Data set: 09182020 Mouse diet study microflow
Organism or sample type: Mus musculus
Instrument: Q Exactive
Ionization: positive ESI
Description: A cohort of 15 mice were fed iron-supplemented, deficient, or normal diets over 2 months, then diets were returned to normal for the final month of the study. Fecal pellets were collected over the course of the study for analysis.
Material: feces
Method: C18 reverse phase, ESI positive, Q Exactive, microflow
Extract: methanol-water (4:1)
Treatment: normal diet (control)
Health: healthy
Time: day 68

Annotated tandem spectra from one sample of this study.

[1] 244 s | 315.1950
81.0705 15 C6H9+
109.1015 16 C8H13+
131.0856 13 C10H11+ (loss of C10H16O3)
133.1011 21 C10H13+ (loss of C10H14O3)
145.1012 13 C11H13+ (loss of C9H14O3)
159.1169 23 C12H15+ (loss of C8H12O3)
195.1169 23 C15H15+ (loss of C5H12O3)
209.1322 15 C16H17+ (loss of C4H10O3)
215.1798 29 C16H23+ (loss of C4H4O3)
233.1184 13
251.1795 60 C19H23+ (loss of CH2O2 + H2O)
269.1902 45 C19H25O+ (loss of CH2O2)
297.1853 64 C20H25O2+ (loss of H2O)
315.1956 100 C20H27O3+ (precursor)
Interpretation: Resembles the [M+H-H2O]+ spectrum of a known compound (CC1(C(=O)O)CCCC2(C)C1CCC13CC(CCC21)C1(CO)OC31, m/z 317.2111); the precursor differs by -H2. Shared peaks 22, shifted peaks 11. That gives C20H27O3+. The formula is firmer than the structure.

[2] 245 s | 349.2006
95.0861 11 C7H11+
107.0860 15 C8H11+
147.0806 28 C10H11O+
180.1021 14
224.0925 27
224.1281 16
225.1635 15 C17H21+ (loss of C3H8O5)
239.1800 12 C18H23+ (loss of C2H6O5)
267.1741 35 C19H23O+ (loss of CH6O4)
285.1852 48 C19H25O2+ (loss of CH2O2 + H2O)
303.1954 34 C19H27O3+ (loss of CH2O2)
313.1805 37 C20H25O3+ (loss of 2 H2O)
331.1903 100 C20H27O4+ (loss of H2O)
349.2014 79 C20H29O5+ (precursor)
Interpretation: Ion formula C20H29O5+; adduct and structure open.

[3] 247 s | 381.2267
81.0705 5 C6H9+
91.0549 5 C7H7+
105.0704 15 C8H9+
119.0859 9 C9H11+
147.1169 40 C11H15+
175.1119 100 C12H15O+
193.1225 80 C12H17O2+ (loss of C9H16O4)
196.0967 4
245.1171 5
256.1180 4
299.2010 5 C20H27O2+ (loss of CH6O4)
327.1964 9 C21H27O3+ (loss of 3 H2O)
345.2065 73 C21H29O4+ (loss of 2 H2O)
363.2169 78 C21H31O5+ (loss of H2O)
Interpretation: Ion formula C21H33O6+; adduct and structure open.

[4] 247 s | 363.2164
81.0705 8 C6H9+
105.0704 15 C8H9+
107.0861 7 C8H11+
119.0857 7 C9H11+
147.1170 29 C11H15+
151.0756 8 C9H11O2+
175.1119 100 C12H15O+ (loss of C9H16O4)
193.1227 34 C12H17O2+ (loss of C9H14O3)
281.1535 6 C19H21O2+ (loss of C2H10O3)
299.1640 7 C19H23O3+ (loss of C2H8O2)
299.2010 6 C20H27O2+ (loss of CH2O2 + H2O)
327.1958 8 C21H27O3+ (loss of 2 H2O)
345.2061 89 C21H29O4+ (loss of H2O)
363.2181 47 C21H31O5+ (precursor)
Interpretation: Ion formula C21H31O5+; adduct and structure open.

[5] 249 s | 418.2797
81.0706 7 C6H9+
98.0608 7 C5H8NO+
107.0859 5 C8H11+
170.1177 16 C9H16NO2+
194.1540 8 C12H20NO+
195.1377 5 C12H19O2+
212.1646 48 C12H22NO2+
213.1489 5 C12H21O3+
230.1752 24 C12H24NO3+ (loss of C9H16O4)
248.1862 5 C12H26NO4+ (loss of C9H14O3)
293.1214 7
382.2588 48 C21H36NO5+ (loss of 2 H2O)
400.2697 100 C21H38NO6+ (loss of H2O)
418.2806 17 C21H40NO7+ (precursor)
Interpretation: Likely formula C21H39NO7 ([M+H]+, ion C21H40NO7+).

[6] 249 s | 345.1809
91.0549 1
95.0861 2
105.0703 7 C8H9+
117.0371 7
133.0650 1
147.1175 3
151.0756 1
175.1120 10 C12H15O+ (loss of C7H10N2O3)
202.0843 3
202.1228 100 C13H16NO+ (loss of C6H9NO3)
230.1178 48 C14H16NO2+ (loss of C5H9NO2)
327.1957 1
Interpretation: Formula C19H24N2O4 ([M+H]+), rings plus double bonds: 9. No structure assigned.

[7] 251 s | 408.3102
105.0703 3 C8H9+
133.1014 4 C10H13+
145.1012 3 C11H13+
147.1169 4 C11H15+
159.1168 9 C12H15+
161.1325 4 C12H17+
173.1325 3 C13H17+
185.1324 3 C14H17+
337.2522 3 C24H33O+ (loss of H9NO3)
354.2517 7
355.2634 18 C24H35O2+ (loss of 2 H2O + NH3)
372.2968 11
390.3017 40 C24H40NO3+ (loss of H2O)
408.3112 100 C24H42NO4+ (precursor)
Interpretation: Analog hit: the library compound | CC(CCC(=O)OCCN)C1CCC2C3CCC4CC(=O)CCC4(C)C3CC(O)C12C | [M+H]+ | delta -26.0157 | -C2H2. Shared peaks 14, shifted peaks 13. Likely C24H41NO4, observed as [M+H]+. Treat the relationship as a lead only.

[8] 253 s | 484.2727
126.0222 100 C2H8NO3S+
147.1169 8 C11H15+
159.1166 12 C12H15+
199.1483 9 C15H19+
241.1181 13
242.1217 9 C12H20NO2S+
281.2268 18 C21H29+
295.2423 8 C22H31+ (loss of C3H11NO6S)
305.2264 15 C23H29+ (loss of C2H13NO6S)
323.2374 39 C23H31O+ (loss of C2H11NO5S)
341.2480 18 C23H33O2+ (loss of C2H9NO4S)
359.1603 68
448.2493 14
466.2615 46 C25H40NO5S+ (loss of H2O)
Interpretation: Ion formula C25H42NO6S+; adduct and structure open.
Structure candidates, most likely first: CC(CC(=O)NCCS(=O)(=O)O)C1CCC2C3C(O)CC4CC(=O)CCC4(C)C3CCC12C as [M+H]+ (in silico), p=9% | CC(CC(=O)NCCS(=O)(=O)O)C1CCC2C3C(O)C(O)C4CC(O)CCC4(C)C3CCC12C as [M+H-H2O]+ (in silico), p=3% | none of these, p=88%
